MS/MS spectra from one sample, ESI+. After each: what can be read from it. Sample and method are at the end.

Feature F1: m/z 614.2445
++++ [>70%]: 434.161 [C25H24NO6+ loss of C3H16O8], 263.092 [C14H15O5+], 121.065 [C8H9O+]. +++ [30-70%]: 281.102 [C14H17O6+], 271.097 [C16H15O4+]. ++ [10-30%]: 164.071 [C9H10NO2+], 253.086 [C16H13O3+], 273.112, 435.163, 241.086.
What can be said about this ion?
The ion is C28H40NO14+. Confidence 1.00. It comes off at 9.8 min.

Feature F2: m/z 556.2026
++++ [>70%]: 395.114 [C22H19O7+ loss of C3H15NO6]. +++ [30-70%]: 137.060 [C8H9O2+], 258.089 [C15H14O4+•]. ++ [10-30%]: 367.118, 349.107, 317.081, 85.029 [C4H5O2+], 289.086. + [<10%]: 334.083, 377.103 [C22H17O6+ loss of C3H17NO7].
What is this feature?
Likely formula C25H30O13 ([M+NH4]+, ion C25H34NO13+). Confidence 0.94. It comes off at 9.8 min.

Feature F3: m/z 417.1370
++++ [>70%]: 417.137 [C16H26NaO11+ (precursor)]. ++ [10-30%]: 373.147 [C15H26NaO9+ loss of CO2], 331.137 [C13H24NaO8+ loss of C3H2O3]. + [<10%]: 374.151, 332.142, 355.138 [C15H24NaO8+ loss of CH2O3], 169.083 [C7H14NaO3+], 227.053.
Annotation?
Likely formula C16H26O11 ([M+Na]+, ion C16H26NaO11+). Confidence 0.98. It comes off at 9.8 min.

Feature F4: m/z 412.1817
++++ [>70%]: 85.029 [C4H5O2+], 127.039 [C6H7O3+], 105.019 [C3H5O4+]. +++ [30-70%]: 145.050 [C6H9O4+], 87.008 [C3H3O3+], 231.050, 97.029 [C5H5O2+], 109.029 [C6H5O2+]. ++ [10-30%]: 69.034 [C4H5O+], 81.034 [C5H5O+].
Annotation?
Likely formula C16H26O11 ([M+NH4]+, ion C16H30NO11+). Confidence 0.98. It comes off at 9.8 min.

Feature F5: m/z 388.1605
++++ [>70%]: 127.039 [C6H7O3+], 97.029 [C5H5O2+]. +++ [30-70%]: 249.061 [C9H13O8+ loss of C8H13NO], 145.050 [C6H9O4+], 231.050 [C9H11O7+ loss of C8H15NO2], 85.029 [C4H5O2+], 69.034 [C4H5O+], 105.019 [C3H5O4+]. ++ [10-30%]: 99.045 [C5H7O2+], 81.034 [C5H5O+].
Annotation?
The ion is C17H26NO9+. Confidence 1.00. It comes off at 9.8 min.

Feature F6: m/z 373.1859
++++ [>70%]: 211.133 [C12H19O3+ loss of C6H10O5]. +++ [30-70%]: 373.186 [C18H29O8+ (precursor)]. ++ [10-30%]: 167.107 [C10H15O2+], 212.137, 85.029 [C4H5O2+]. + [<10%]: 137.060 [C8H9O2+], 193.123 [C12H17O2+ loss of C6H12O6], 107.050 [C7H7O+], 69.034, 117.070.
Best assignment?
Likely formula C18H28O8 ([M+H]+, ion C18H29O8+). Confidence 0.91. It comes off at 9.9 min.

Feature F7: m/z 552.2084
++++ [>70%]: 137.060 [C8H9O2+]. +++ [30-70%]: 343.117. ++ [10-30%]: 119.086 [C9H11+], 175.148 [C13H19+], 355.119 [C20H19O6+ loss of C6H15NO6], 325.109 [C19H17O5+], 85.029 [C4H5O2+], 265.086 [C17H13O3+], 373.128, 307.097.
Best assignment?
Likely formula C26H30O12 ([M+NH4]+, ion C26H34NO12+). Confidence 0.97. It comes off at 9.9 min.

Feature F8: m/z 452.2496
++++ [>70%]: 255.160 [C14H23O4+ loss of C6H15NO6], 291.121. +++ [30-70%]: 237.149 [C14H21O3+], 203.105, 273.168, 203.053, 107.049 [C7H7O+]. ++ [10-30%]: 84.081, 167.070 [C9H11O3+], 411.199.
Which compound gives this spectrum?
The ion is C20H38NO10+. Confidence 0.93. It comes off at 9.9 min.

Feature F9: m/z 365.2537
++++ [>70%]: 293.211 [C18H29O3+ loss of H8O4]. +++ [30-70%]: 125.097 [C8H13O+], 275.201 [C18H27O2+ loss of H10O5], 311.222, 81.071 [C6H9+]. ++ [10-30%]: 294.215, 93.071 [C7H9+], 67.055 [C5H7+], 107.086 [C8H11+], 95.050 [C6H7O+].
What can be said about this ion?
Likely formula C18H36O7 ([M+H]+, ion C18H37O7+). Likely class: Fatty Acyls. Confidence 0.99. It comes off at 9.9 min.
Chance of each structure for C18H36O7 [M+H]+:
9,10,12,13,18-pentahydroxyoctadecanoic acid, O=C(O)CCCCCCCC(O)C(O)CC(O)C(O)CCCCCO: 10%
none of these: 90%

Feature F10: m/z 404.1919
++++ [>70%]: 137.060 [C8H9O2+]. +++ [30-70%]: 123.081 [C8H11O+]. ++ [10-30%]: 225.149 [C13H21O3+ loss of C5H9NO6], 97.029 [C5H5O2+], 121.065 [C8H9O+], 127.039 [C6H7O3+]. + [<10%]: 138.064, 167.070 [C9H11O3+], 85.029 [C4H5O2+], 107.050 [C7H7O+].
Annotation?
Likely formula C18H26O9 ([M+NH4]+, ion C18H30NO9+). Confidence 0.94. It comes off at 9.9 min.

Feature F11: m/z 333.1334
++++ [>70%]: 137.060 [C8H9O2+ loss of C10H12O4], 167.071 [C9H11O3+ loss of C9H10O3], 109.102 [C8H13+]. +++ [30-70%]: 333.136 [C18H21O6+ (precursor)], 153.128 [C10H17O+ loss of C8H4O5], 171.138. ++ [10-30%]: 107.050 [C7H7O+], 98.985, 120.066, 135.117 [C10H15+ loss of C8H6O6].
What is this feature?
The ion is C18H21O6+. Confidence 0.98. It comes off at 9.9 min.

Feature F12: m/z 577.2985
++++ [>70%]: 107.050 [C7H7O+]. +++ [30-70%]: 70.066 [C4H8N+]. ++ [10-30%]: 233.081 [C13H13O4+], 183.149 [C10H19N2O+], 376.224 [C20H30N3O4+], 86.097 [C5H12N+]. + [<10%]: 412.220 [C18H30N5O6+ loss of C9H11NO2], 251.092 [C13H15O5+], 202.082, 310.165.
Best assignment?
Likely formula C27H40N6O8 ([M+H]+, ion C27H41N6O8+). Confidence 0.94. It comes off at 9.9 min.
Chance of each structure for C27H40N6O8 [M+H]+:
CCC(C)C(NC(=O)C1CCCN1C(=O)C(CC(N)=O)NC(=O)C(N)CO)C(=O)NC(Cc1ccccc1)C(=O)O (in silico): 10%
none of these: 90%

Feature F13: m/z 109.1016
++++ [>70%]: 109.102 [C8H13+ (precursor)]. +++ [30-70%]: 67.055 [C5H7+ loss of C3H6]. ++ [10-30%]: 81.071 [C6H9+ loss of C2H4], 82.066. + [<10%]: 81.034, 68.058, 79.055 [C6H7+ loss of C2H6], 69.071 [C5H9+ loss of C3H4], 107.086, 55.055 [C4H7+ loss of C4H6].
Identity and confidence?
The ion is C8H13+. Confidence 1.00. It comes off at 9.9 min.

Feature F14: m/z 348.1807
++++ [>70%]: 348.181 [C19H26NO5+ (precursor)]. +++ [30-70%]: 124.113 [C8H14N+]. + [<10%]: 175.040 [C10H7O3+ loss of C9H19NO2], 207.066 [C11H11O4+ loss of C8H15NO], 125.116, 156.138 [C9H18NO+ loss of C10H8O4], 82.066 [C5H8N+], 122.097 [C8H12N+], 83.074, 142.123 [C8H16NO+].
What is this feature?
Likely formula C19H25NO5 ([M+H]+, ion C19H26NO5+). Confidence 0.99. It comes off at 10.0 min.
Chance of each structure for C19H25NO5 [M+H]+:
COc1cc(C=CC(=O)OCC2CCN3CCCC23)cc(OC)c1O (in silico): 16%
none of these: 84%

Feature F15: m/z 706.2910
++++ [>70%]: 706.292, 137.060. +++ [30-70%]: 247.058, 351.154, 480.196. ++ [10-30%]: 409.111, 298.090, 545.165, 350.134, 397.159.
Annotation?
No annotation. It comes off at 10.0 min.

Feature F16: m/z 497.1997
++++ [>70%]: 497.200 [C22H34NaO11+ (precursor)]. +++ [30-70%]: 453.210 [C21H34NaO9+ loss of CO2]. ++ [10-30%]: 411.200 [C19H32NaO8+ loss of C3H2O3], 454.214. + [<10%]: 249.147 [C13H22NaO3+], 412.203, 289.054 [C9H14NaO9+], 277.142 [C14H22NaO4+], 393.189, 162.068.
What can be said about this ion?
Likely formula C22H34O11 ([M+Na]+, ion C22H34NaO11+). Confidence 0.91. It comes off at 10.0 min.

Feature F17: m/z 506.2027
++++ [>70%]: 121.065 [C8H9O+]. +++ [30-70%]: 506.204 [C25H32NO10+ (precursor)], 488.193 [C25H30NO9+ loss of H2O]. ++ [10-30%]: 177.055 [C10H9O3+]. + [<10%]: 91.055 [C7H7+], 489.198, 282.134 [C14H20NO5+], 93.071 [C7H9+], 126.055 [C6H8NO2+], 264.124 [C14H18NO4+].
Best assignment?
The ion is C25H32NO10+. Confidence 0.93. It comes off at 10.0 min.

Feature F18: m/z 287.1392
++++ [>70%]: 164.071 [C9H10NO2+ loss of C7H9NO], 136.076 [C8H10NO+ loss of C8H9NO2]. ++ [10-30%]: 202.087 [C12H12NO2+ loss of C4H7NO], 269.227, 95.086 [C7H11+ loss of C9H8N2O3], 133.102 [C10H13+ loss of C6H6N2O3], 109.102 [C8H13+ loss of C8H6N2O3], 107.086 [C8H11+ loss of C8H8N2O3], 121.102 [C9H13+ loss of C7H6N2O3], 147.117 [C11H15+ loss of C5H4N2O3].
Identity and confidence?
The ion is C16H19N2O3+. Confidence 0.99. It comes off at 10.0 min.

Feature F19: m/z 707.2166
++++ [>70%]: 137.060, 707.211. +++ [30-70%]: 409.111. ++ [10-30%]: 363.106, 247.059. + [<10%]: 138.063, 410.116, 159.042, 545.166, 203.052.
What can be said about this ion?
Unassigned. It comes off at 10.0 min.

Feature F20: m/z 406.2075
++++ [>70%]: 209.118 [C12H17O3+ loss of C6H15NO6]. ++ [10-30%]: 210.121, 181.086 [C10H13O3+], 194.094 [C11H14O3+•]. + [<10%]: 178.099, 389.161, 181.050 [C9H9O4+], 168.079, 167.070.
Annotation?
Likely formula C18H28O9 ([M+NH4]+, ion C18H32NO9+). Confidence 0.98. It comes off at 10.1 min.

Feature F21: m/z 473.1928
++++ [>70%]: 107.050 [C7H7O+], 188.071 [C11H10NO2+], 455.182 [C24H27N2O7+ loss of H2O]. +++ [30-70%]: 130.066 [C9H8N+], 473.197 [C24H29N2O8+ (precursor)], 146.060 [C9H8NO+]. ++ [10-30%]: 456.186, 294.113 [C18H16NO3+ loss of C6H13NO5], 349.140 [C17H21N2O6+ loss of C7H8O2], 236.107 [C16H14NO+].
Identity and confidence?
Likely formula C24H28N2O8 ([M+H]+, ion C24H29N2O8+). Confidence 0.98. It comes off at 10.1 min.

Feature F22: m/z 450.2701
++++ [>70%]: 109.102 [C8H13+], 81.071 [C6H9+]. +++ [30-70%]: 397.224 [C21H33O7+ loss of 2 H2O + NH3], 93.071 [C7H9+], 85.029 [C4H5O2+], 235.170 [C15H23O2+], 177.128 [C12H17O+], 253.181 [C15H25O3+ loss of C6H15NO6], 107.086 [C8H11+], 125.097 [C8H13O+].
What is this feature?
Likely formula C21H36O9 ([M+NH4]+, ion C21H40NO9+). Confidence 0.91. It comes off at 10.1 min.

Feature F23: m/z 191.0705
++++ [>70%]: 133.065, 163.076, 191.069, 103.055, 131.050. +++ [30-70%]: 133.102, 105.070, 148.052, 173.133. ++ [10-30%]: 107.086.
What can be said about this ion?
No confident match or formula. It comes off at 10.1 min.

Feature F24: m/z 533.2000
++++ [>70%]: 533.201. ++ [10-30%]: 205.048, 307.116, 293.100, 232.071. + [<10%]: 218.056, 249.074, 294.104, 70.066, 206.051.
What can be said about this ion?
Unknown. It comes off at 10.1 min.

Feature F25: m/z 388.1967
++++ [>70%]: 209.118 [C12H17O3+ loss of C6H13NO5]. ++ [10-30%]: 251.082, 85.065 [C5H9O+], 181.050 [C9H9O4+], 210.121. + [<10%]: 153.055 [C8H9O3+], 125.060 [C7H9O2+], 57.071 [C4H9+], 105.071 [C8H9+], 191.108 [C12H15O2+ loss of C6H15NO6].
Annotation?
Likely formula C18H26O8 ([M+NH4]+, ion C18H30NO8+). Confidence 0.98. It comes off at 10.1 min.

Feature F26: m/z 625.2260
++++ [>70%]: 625.226 [C31H38NaO12+ (precursor)], 205.048 [C9H10NaO4+]. + [<10%]: 206.051, 428.147.
Annotation?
Likely formula C31H38O12 ([M+Na]+, ion C31H38NaO12+). Confidence 0.96. It comes off at 10.1 min.

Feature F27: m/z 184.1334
++++ [>70%]: 121.102 [C9H13+ loss of CH5NO2], 184.134 [C10H18NO2+ (precursor)]. +++ [30-70%]: 139.112 [C9H15O+ loss of CH3NO], 138.128 [C9H16N+ loss of CH2O2], 69.071 [C5H9+ loss of C5H9NO2], 93.071 [C7H9+ loss of C3H9NO2], 97.102 [C7H13+ loss of C3H5NO2], 81.071 [C6H9+ loss of C4H9NO2]. ++ [10-30%]: 156.139 [C9H18NO+ loss of CO], 79.055 [C6H7+ loss of C4H11NO2].
Annotation?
The ion is C10H18NO2+. Confidence 1.00. It comes off at 10.2 min.

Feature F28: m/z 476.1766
++++ [>70%]: 211.097 [C11H15O4+]. +++ [30-70%]: 57.034 [C3H5O+]. ++ [10-30%]: 212.100. + [<10%]: 85.029 [C4H5O2+], 127.039, 97.029.
Annotation?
Likely formula C20H26O12 ([M+NH4]+, ion C20H30NO12+). Confidence 1.00. It comes off at 10.2 min.
Chance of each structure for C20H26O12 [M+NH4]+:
CCC(=O)c1cc(OC)c(OC2OC(COC(=O)CC(=O)O)C(O)C(O)C2O)c(OC)c1 (in silico): 16%
none of these: 84%

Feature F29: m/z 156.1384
++++ [>70%]: 156.139 [C9H18NO+ (precursor)], 97.102 [C7H13+ loss of C2H5NO], 139.112 [C9H15O+ loss of NH3], 69.071 [C5H9+ loss of C4H9NO]. +++ [30-70%]: 97.066 [C6H9O+ loss of C3H9N], 121.102 [C9H13+ loss of H2O + NH3], 93.071 [C7H9+ loss of C2H9NO], 81.071 [C6H9+ loss of C3H9NO], 139.087, 100.076 [C5H10NO+ loss of C4H8].
Identity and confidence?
The ion is C9H18NO+. Confidence 0.99. Co-elutes with F27, which gives this ion as a fragment: possibly formed in the source. It comes off at 10.2 min.

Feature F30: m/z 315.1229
++++ [>70%]: 137.060 [C8H9O2+ loss of C10H10O3]. +++ [30-70%]: 297.114 [C18H17O4+ loss of H2O], 67.055 [C5H7+], 283.096, 106.050, 265.086, 223.075, 95.086 [C7H11+], 161.060 [C10H9O2+ loss of C8H10O3]. ++ [10-30%]: 284.102.
What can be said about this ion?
Likely formula C18H18O5 ([M+H]+, ion C18H19O5+). Confidence 0.84. It comes off at 10.2 min.

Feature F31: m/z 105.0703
++++ [>70%]: 105.070 [C8H9+ (precursor)]. ++ [10-30%]: 79.055 [C6H7+ loss of C2H2], 103.055. + [<10%]: 53.039 [C4H5+ loss of C4H4], 95.050, 80.058.
What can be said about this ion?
The ion is C8H9+. Confidence 1.00. It comes off at 10.2 min.

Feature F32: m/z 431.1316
++++ [>70%]: 431.132 [C20H24NaO9+ (precursor)]. +++ [30-70%]: 206.055 [C9H11NaO4+•]. + [<10%]: 207.060, 191.032 [C8H8NaO4+], 231.063 [C11H12NaO4+].
What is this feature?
Likely formula C20H24O9 ([M+Na]+, ion C20H24NaO9+). Confidence 0.99. It comes off at 10.2 min.
Chance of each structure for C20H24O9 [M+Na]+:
COc1cc(C(=O)C(CO)Oc2c(OC)cc(CO)cc2OC)cc(OC)c1O (in silico): 14%
none of these: 86%

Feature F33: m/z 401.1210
++++ [>70%]: 401.121 [C19H22NaO8+ (precursor)]. +++ [30-70%]: 206.055 [C9H11NaO4+•]. ++ [10-30%]: 73.029 [C3H5O2+]. + [<10%]: 207.059, 89.060 [C4H9O2+], 107.049 [C7H7O+], 191.032 [C8H8NaO4+], 85.029 [C4H5O2+], 150.078, 74.032.
Which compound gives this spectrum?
Likely formula C19H22O8 ([M+Na]+, ion C19H22NaO8+). Confidence 0.92. It comes off at 10.2 min.
Chance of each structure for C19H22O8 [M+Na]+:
COc1cc(CO)cc(OC)c1OC(CO)C(O)c1ccc2c(c1)OCO2 (in silico): 6%
COc1cc(C(=O)C(CO)Oc2c(OC)cc(CO)cc2OC)ccc1O (in silico): 5%
none of these: 89%

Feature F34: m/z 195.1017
++++ [>70%]: 135.081 [C9H11O+ loss of C2H4O2], 167.071 [C9H11O3+ loss of C2H4]. +++ [30-70%]: 195.101 [C11H15O3+ (precursor)], 135.117, 105.071 [C8H9+ loss of C3H6O3], 107.050 [C7H7O+ loss of C4H8O2], 93.071 [C7H9+ loss of C4H6O3]. ++ [10-30%]: 163.076 [C10H11O2+ loss of CH4O], 89.060, 81.071 [C6H9+ loss of C5H6O3].
Annotation?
The ion is C11H15O3+. Confidence 1.00. It comes off at 10.2 min.

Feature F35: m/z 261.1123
++++ [>70%]: 137.060 [C8H9O2+ loss of C7H8O2]. ++ [10-30%]: 261.110, 151.076 [C9H11O2+ loss of C6H6O2]. + [<10%]: 138.064, 91.055 [C7H7+ loss of C8H10O4], 107.049 [C7H7O+ loss of C8H10O3], 119.049 [C8H7O+ loss of C7H10O3], 138.091, 109.065 [C7H9O+ loss of C8H8O3], 81.070 [C6H9+ loss of C9H8O4].
What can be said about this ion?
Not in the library, but it fragments like Dihydroresveratrol (Oc1ccc(CCc2cc(O)cc(O)c2)cc1) offset by +30.0106 = +CH2O. (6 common, 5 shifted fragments) So [M+H]+ of C15H16O4. The formula is firmer than the structure. It comes off at 10.2 min.

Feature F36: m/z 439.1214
++++ [>70%]: 439.122 [C18H24NaO11+ (precursor)]. ++ [10-30%]: 395.132 [C17H24NaO9+ loss of CO2], 190.060 [C9H11NaO3+•], 191.068 [C9H12NaO3+]. + [<10%]: 353.121 [C15H22NaO8+ loss of C3H2O3], 396.136, 227.053 [C8H12NaO6+], 137.060 [C8H9O2+], 271.044 [C9H12NaO8+ loss of C9H12O3], 261.113 [C15H17O4+ loss of C3H7NaO7].
What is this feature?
Likely formula C18H24O11 ([M+Na]+, ion C18H24NaO11+). Confidence 0.96. It comes off at 10.3 min.
Chance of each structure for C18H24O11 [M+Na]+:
COc1cc(C)cc(OC)c1OC1OC(COC(=O)CC(=O)O)C(O)C(O)C1O (in silico): 15%
COc1cc(CCO)ccc1OC1OC(COC(=O)CC(=O)O)C(O)C(O)C1O (in silico): 3%
none of these: 82%

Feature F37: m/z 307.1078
++++ [>70%]: 307.108 [C18H15N2O3+ (precursor)], 261.103 [C17H13N2O+ loss of CH2O2]. ++ [10-30%]: 262.106. + [<10%]: 146.060 [C9H8NO+ loss of C9H7NO2], 142.065 [C10H8N+ loss of C8H7NO3], 188.071.
What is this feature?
Likely formula C18H14N2O3 ([M+H]+, ion C18H15N2O3+). Confidence 0.93. It comes off at 10.3 min.

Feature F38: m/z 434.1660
++++ [>70%]: 169.086 [C9H13O3+]. +++ [30-70%]: 85.029 [C4H5O2+], 127.039 [C6H7O3+], 137.060 [C8H9O2+]. ++ [10-30%]: 105.019 [C3H5O4+], 109.029 [C6H5O2+], 97.029 [C5H5O2+], 87.008 [C3H3O3+], 81.034 [C5H5O+], 69.034 [C4H5O+].
What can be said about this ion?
Likely formula C18H24O11 ([M+NH4]+, ion C18H28NO11+). Confidence 1.00. It comes off at 10.3 min.

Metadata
Organism or sample type: Cyrtopodium glutiniferum
Mass spectrometer: Q Exactive Plus
Preparation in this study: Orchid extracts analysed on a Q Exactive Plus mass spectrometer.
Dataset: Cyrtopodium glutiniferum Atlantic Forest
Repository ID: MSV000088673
